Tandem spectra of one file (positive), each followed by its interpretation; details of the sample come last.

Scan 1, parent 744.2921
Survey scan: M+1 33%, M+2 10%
182.0814: 1.000 <C9H12NO3+>,
136.0758: 0.792,
165.0548: 0.737 <C9H9O3+>,
221.1023: 0.561 <C9H17O6+>,
85.0287: 0.514 <C4H5O2+>,
111.0441: 0.461 <C6H7O2+>,
203.0915: 0.428 <C9H15O5+>,
383.1549: 0.259 <C15H27O11+>,
97.0285: 0.219 <C5H5O2+>,
185.0810: 0.198 <C9H13O4+>,
123.0441: 0.186 <C7H7O2+>,
127.0391: 0.148 <C6H7O3+>,
101.0598: 0.126 <C5H9O2+>,
109.0286: 0.114 <C6H5O2+>,
147.0442: 0.107 <C9H7O2+>,
119.0492: 0.101 <C8H7O+>,
145.0494: 0.091 <C6H9O4+>,
83.0494: 0.091 <C5H7O+>
Annotation?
The ion is best explained as C30H50NO20+. Eluted at 1.4 min. Collision energy 30.

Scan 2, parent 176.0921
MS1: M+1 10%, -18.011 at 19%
102.0551: 1.000 <C4H8NO2+ (C3H6O2 lost)>,
120.0657: 0.541 <C4H10NO3+ (C3H4O lost)>,
74.0606: 0.514 <C3H8NO+>,
130.0500: 0.374 <C5H8NO3+ (C2H6O lost)>,
130.0865: 0.256 <C6H12NO2+ (CH2O2 lost)>,
70.0657: 0.246 <C4H8N+>,
56.0502: 0.244 <C3H6N+>,
149.0237: 0.187,
84.0447: 0.170 <C4H6NO+ (C3H8O3 lost)>,
74.0243: 0.142 <C2H4NO2+>,
88.0759: 0.126 <C4H10NO+ (C3H4O3 lost)>,
57.0343: 0.121 <C3H5O+>,
159.0770: 0.115,
113.0713: 0.105,
71.0498: 0.097 <C4H7O+>,
88.0395: 0.088 <C3H6NO2+ (C4H8O2 lost)>,
176.0917: 0.080 <precursor>,
73.0848: 0.075
What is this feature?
C7H14NO4+; most likely C7H13NO4 as [M+H]+. No structure assigned. Eluted at 1.4 min. Collision energy 30.

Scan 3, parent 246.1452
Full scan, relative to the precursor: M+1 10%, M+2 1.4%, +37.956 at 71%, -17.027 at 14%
228.1347: 1.000 <C10H18N3O3+ (H2O lost)>,
183.1130: 0.761 <C9H15N2O2+ (CH5NO2 lost)>,
86.0967: 0.699 <C5H12N+>,
229.1186: 0.517 <C10H17N2O4+ (NH3 lost)>,
84.0446: 0.486 <C4H6NO+>,
72.0813: 0.434 <C4H10N+>,
118.0863: 0.397 <C5H12NO2+>,
83.0607: 0.391 <C4H7N2+>,
182.1290: 0.147 <C9H16N3O+ (CH2O2 + H2O lost)>,
101.0711: 0.081 <C4H9N2O+>,
211.1081: 0.057 <C10H15N2O3+ (H2O + NH3 lost)>,
126.0550: 0.056 <C6H8NO2+>,
155.1180: 0.046 <C8H15N2O+ (C2H5NO3 lost)>,
138.0548: 0.043 <C7H8NO2+>,
246.1483: 0.037,
138.0914: 0.033,
56.0501: 0.032
Identity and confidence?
C10H20N3O4+; most likely C10H19N3O4 as [M+H]+. No structure assigned. Class: Carboxylic acids and derivatives. Eluted at 1.4 min. Collision energy 30.
Possible structures for C10H19N3O4 [M+H]+ (probability): Glutaminyl-Valine, CC(C)C(NC(=O)C(N)CCC(N)=O)C(=O)O (0.45); something else (0.55)

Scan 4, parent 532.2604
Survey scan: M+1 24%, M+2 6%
132.1021: 1.000,
86.0967: 0.905,
85.0287: 0.163 <C4H5O2+>,
111.0441: 0.137 <C6H7O2+>,
203.0916: 0.109 <C9H15O5+>,
221.1025: 0.104 <C9H17O6+>,
97.0287: 0.062 <C5H5O2+>,
185.0812: 0.055 <C9H13O4+>,
109.0287: 0.044 <C6H5O2+>,
383.1557: 0.043 <C15H27O11+>,
101.0598: 0.036,
127.0391: 0.032,
133.1059: 0.031,
69.0706: 0.031
Best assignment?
Level 4: C21H42NO14+. Eluted at 1.4 min. Collision energy 30.

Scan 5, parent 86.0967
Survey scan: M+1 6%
86.0967: 1.000 <precursor>,
69.0705: 0.869 <C5H9+ (NH3 lost)>,
57.0580: 0.259,
56.0502: 0.078 <C3H6N+ (C2H6 lost)>,
58.0659: 0.076 <C3H8N+ (C2H4 lost)>,
69.0341: 0.043,
67.0549: 0.027
Which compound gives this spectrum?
The ion is C5H12N+. May be an in-source fragment. Eluted at 1.4 min. Collision energy 30.

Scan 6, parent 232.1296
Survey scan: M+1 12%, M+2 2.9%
152.0709: 1.000 <C8H10NO2+ (CH8N2O2 lost)>,
198.0764: 0.849,
86.0967: 0.520 <C5H12N+>,
173.0924: 0.503 <C7H13N2O3+ (C2H5NO lost)>,
127.0867: 0.461 <C6H11N2O+>,
87.0555: 0.460 <C3H7N2O+>,
215.1034: 0.371 <C9H15N2O4+ (NH3 lost)>,
72.0814: 0.237 <C4H10N+>,
174.1279: 0.194,
186.1261: 0.167,
168.1025: 0.155,
118.0864: 0.142 <C5H12NO2+>,
110.0239: 0.135 <C5H4NO2+>,
85.0287: 0.127 <C4H5O2+>,
169.0967: 0.096 <C8H13N2O2+ (CH5NO2 lost)>,
130.0501: 0.083 <C5H8NO3+>,
84.0447: 0.070 <C4H6NO+>,
98.0239: 0.068 <C4H4NO2+>
Annotation?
C9H18N3O4+; most likely C9H17N3O4 as [M+H]+. No structure assigned. Eluted at 1.4 min. Collision energy 30.
Possible structures for C9H17N3O4 [M+H]+ (probability): Asn-Val, CC(C)C(NC(=O)C(N)CC(N)=O)C(=O)O (0.32); something else (0.68)

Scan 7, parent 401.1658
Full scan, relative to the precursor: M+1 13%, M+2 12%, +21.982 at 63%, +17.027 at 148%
85.0287: 1.000 <C4H5O2+>,
111.0442: 0.905 <C6H7O2+>,
203.0916: 0.495 <C9H15O5+>,
97.0285: 0.350 <C5H5O2+>,
185.0810: 0.279 <C9H13O4+>,
109.0286: 0.264 <C6H5O2+>,
101.0598: 0.256 <C5H9O2+>,
83.0495: 0.244 <C5H7O+>,
127.0390: 0.234 <C6H7O3+>,
221.1024: 0.213 <C9H17O6+>,
69.0342: 0.181 <C4H5O+>,
131.0705: 0.160 <C6H11O3+>,
137.0460: 0.150,
87.0442: 0.122 <C4H7O2+>,
59.0498: 0.121 <C3H7O+>,
99.0442: 0.119 <C5H7O2+>,
81.0340: 0.060 <C5H5O+>,
71.0498: 0.055 <C4H7O+>
Best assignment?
C15H29O12+; most likely C15H28O12 as [M+H]+. No structure assigned. Eluted at 1.4 min. Collision energy 30.
Possible structures for C15H28O12 [M+H]+ (probability): CC(O)COCC1OC(OC2(CO)OC(CO)C(O)C2O)C(O)C(O)C1O (0.10); CC(O)COCC1OC(OC2C(CO)OC(O)C(O)C2O)C(O)C(O)C1O (in silico) (0.05); OCCCOCC1OC(OC2C(CO)OC(O)C(O)C2O)C(O)C(O)C1O (0.04); something else (0.81)

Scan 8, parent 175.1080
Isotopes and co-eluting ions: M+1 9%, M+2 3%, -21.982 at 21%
72.0813: 1.000 <C4H10N+>,
118.0863: 0.616 <C5H12NO2+ (C2H3NO lost)>,
129.1023: 0.587 <C6H13N2O+ (CH2O2 lost)>,
102.0550: 0.115,
158.0603: 0.082,
130.0501: 0.059,
70.0657: 0.057 <C4H8N+>,
74.0606: 0.055,
120.0656: 0.051,
130.0652: 0.050,
84.0445: 0.045 <C4H6NO+ (C3H9NO2 lost)>,
56.0503: 0.035,
132.0446: 0.031,
116.0709: 0.030 <C5H10NO2+ (C2H5NO lost)>
Identity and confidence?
Putatively Gly-Val (C7H14N2O3, [M+H]+): CC(C)C(NC(=O)CN)C(=O)O Ambiguous: CC(CC(N)=O)NC(C)C(=O)O fits too. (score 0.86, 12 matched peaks). Eluted at 1.4 min. Collision energy 30.

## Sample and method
Instrument: Thermo Scientific Q Exactive Plus
MassIVE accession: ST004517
